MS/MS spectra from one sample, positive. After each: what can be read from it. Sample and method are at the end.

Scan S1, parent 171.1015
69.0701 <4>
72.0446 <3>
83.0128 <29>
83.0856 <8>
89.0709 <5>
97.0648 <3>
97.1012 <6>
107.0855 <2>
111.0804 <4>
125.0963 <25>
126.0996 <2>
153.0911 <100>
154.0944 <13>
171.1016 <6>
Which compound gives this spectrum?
Peaks explained: 153.0911 C9H13O2+, 125.0963 C8H13O+. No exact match. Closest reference: Azelaic acid, O=C(O)CCCCCCCC(=O)O ([M+H]+ 189.1121), shifted by -18.0106 (-H2O). That gives C9H15O3+. The scaffold is a hypothesis. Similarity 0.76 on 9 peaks. Eluted at 213 s.

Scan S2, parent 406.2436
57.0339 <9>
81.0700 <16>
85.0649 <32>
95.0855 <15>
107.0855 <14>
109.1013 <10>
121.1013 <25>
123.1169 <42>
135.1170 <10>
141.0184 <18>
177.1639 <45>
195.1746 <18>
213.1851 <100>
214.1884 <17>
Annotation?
Likely formula C19H32O8 ([M+NH4]+, ion C19H36NO8+). Confidence 0.95. Eluted at 215 s.

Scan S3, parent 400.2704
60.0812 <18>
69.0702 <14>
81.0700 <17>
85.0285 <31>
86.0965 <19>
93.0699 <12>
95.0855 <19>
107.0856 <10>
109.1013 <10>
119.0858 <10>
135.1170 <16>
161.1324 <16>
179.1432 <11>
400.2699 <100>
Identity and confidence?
Lipid: CAR 14:2;O2 (C21H37NO6, [M+H]+). Eluted at 209 s.

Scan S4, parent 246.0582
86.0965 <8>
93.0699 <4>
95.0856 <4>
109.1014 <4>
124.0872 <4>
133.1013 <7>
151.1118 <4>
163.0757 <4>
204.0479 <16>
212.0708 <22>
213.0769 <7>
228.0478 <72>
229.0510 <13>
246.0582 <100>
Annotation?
Likely formula C13H11NO2S ([M+H]+, ion C13H12NO2S+). Confidence 0.94. Eluted at 207 s.

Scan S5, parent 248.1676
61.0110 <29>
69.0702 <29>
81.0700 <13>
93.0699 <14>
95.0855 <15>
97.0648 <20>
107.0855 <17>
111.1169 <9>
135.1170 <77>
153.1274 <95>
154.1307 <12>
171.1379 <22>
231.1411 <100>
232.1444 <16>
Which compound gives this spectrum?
Ion formula C12H26NO2S+; adduct and structure open. Confidence 0.98. Eluted at 213 s.

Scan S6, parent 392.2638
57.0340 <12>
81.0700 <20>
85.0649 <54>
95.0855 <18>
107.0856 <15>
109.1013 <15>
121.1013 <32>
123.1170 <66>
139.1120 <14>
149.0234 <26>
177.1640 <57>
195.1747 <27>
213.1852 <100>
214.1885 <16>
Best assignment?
Likely formula C19H34O7 ([M+NH4]+, ion C19H38NO7+). Confidence 0.97. Eluted at 209 s.

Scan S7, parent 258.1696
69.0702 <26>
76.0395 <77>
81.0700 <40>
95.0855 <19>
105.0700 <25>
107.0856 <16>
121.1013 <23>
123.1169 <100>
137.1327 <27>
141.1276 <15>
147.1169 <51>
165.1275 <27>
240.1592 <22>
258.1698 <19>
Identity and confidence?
Ion formula C13H24NO4+; adduct and structure open. Class: Carboxylic acids and derivatives. Confidence 0.99. Eluted at 210 s.

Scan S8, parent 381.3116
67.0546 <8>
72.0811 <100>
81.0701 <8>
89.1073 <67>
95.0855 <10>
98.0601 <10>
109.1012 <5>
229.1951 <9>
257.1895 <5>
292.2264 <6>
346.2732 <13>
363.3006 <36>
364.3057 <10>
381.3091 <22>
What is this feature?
Likely formula C22H40N2O3 ([M+H]+, ion C22H41N2O3+). Confidence 0.82. Eluted at 212 s.
Possible structures for C22H40N2O3 [M+H]+ (probability): CCCCCC(O)C=CC1CCC(=O)C1CCCCC(=O)NCCCCN (in silico) (0.11); not listed (0.89)

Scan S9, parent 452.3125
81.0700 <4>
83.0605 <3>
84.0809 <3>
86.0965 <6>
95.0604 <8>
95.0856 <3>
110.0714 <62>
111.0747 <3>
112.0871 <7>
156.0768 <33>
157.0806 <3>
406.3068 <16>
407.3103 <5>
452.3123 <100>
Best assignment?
Main product ions: 156.0768 C6H10N3O2+, 110.0714 C5H8N3+. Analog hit: FA 18:2 amide of histidine | [M+H]+ | delta +34.0055 | +H2O2. So [M+H]+ of C24H41N3O5. The formula is firmer than the structure. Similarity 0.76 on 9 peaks. Eluted at 211 s.

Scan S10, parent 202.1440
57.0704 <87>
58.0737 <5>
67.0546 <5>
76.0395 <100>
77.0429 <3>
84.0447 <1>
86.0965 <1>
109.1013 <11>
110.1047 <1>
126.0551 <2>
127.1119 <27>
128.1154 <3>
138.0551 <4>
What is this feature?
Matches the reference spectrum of Capryloylglycine. Formula C10H19NO3, ion [M+H]+, structure CCCCCCCC(O)=NCC(=O)O. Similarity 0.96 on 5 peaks. Eluted at 210 s.

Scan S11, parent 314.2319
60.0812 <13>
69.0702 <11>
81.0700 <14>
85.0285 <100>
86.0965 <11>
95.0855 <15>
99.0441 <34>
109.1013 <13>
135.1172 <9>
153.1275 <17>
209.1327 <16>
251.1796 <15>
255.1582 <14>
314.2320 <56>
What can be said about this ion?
Peaks explained: 255.1582 C14H23O4+, 153.1275 C10H17O+, 99.0441 C5H7O2+, 95.0855 C7H11+, 85.0285 C4H5O2+, 81.0700 C6H9+. [M+H]+ of CAR 10:1, C17H31NO4 (rule-based lipid annotation). Eluted at 214 s.

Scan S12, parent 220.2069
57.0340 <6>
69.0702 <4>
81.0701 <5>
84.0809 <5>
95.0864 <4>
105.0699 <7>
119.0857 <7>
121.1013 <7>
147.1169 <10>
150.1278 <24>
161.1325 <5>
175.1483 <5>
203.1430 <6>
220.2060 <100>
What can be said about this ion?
Main product ions: 150.1278 C10H16N+, 147.1169 C11H15+, 119.0857 C9H11+, 105.0699 C8H9+. Ion formula C15H26N+; adduct and structure open. Confidence 0.99. Eluted at 212 s.

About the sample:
Species: Mus musculus
MS platform: Q Exactive
Study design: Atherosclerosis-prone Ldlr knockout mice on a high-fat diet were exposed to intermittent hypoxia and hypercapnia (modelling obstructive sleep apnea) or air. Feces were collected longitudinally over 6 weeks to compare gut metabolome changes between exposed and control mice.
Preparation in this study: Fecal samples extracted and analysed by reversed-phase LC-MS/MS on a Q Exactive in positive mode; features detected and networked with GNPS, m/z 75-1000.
Run details: health: obstructive sleep apnea model; medium: high-fat diet; time: age 10 weeks; treatment: intermittent hypoxia and hypercapnia; method: RPLC positive mode Q Exactive; genotype: Ldlr knockout; material: feces
Title: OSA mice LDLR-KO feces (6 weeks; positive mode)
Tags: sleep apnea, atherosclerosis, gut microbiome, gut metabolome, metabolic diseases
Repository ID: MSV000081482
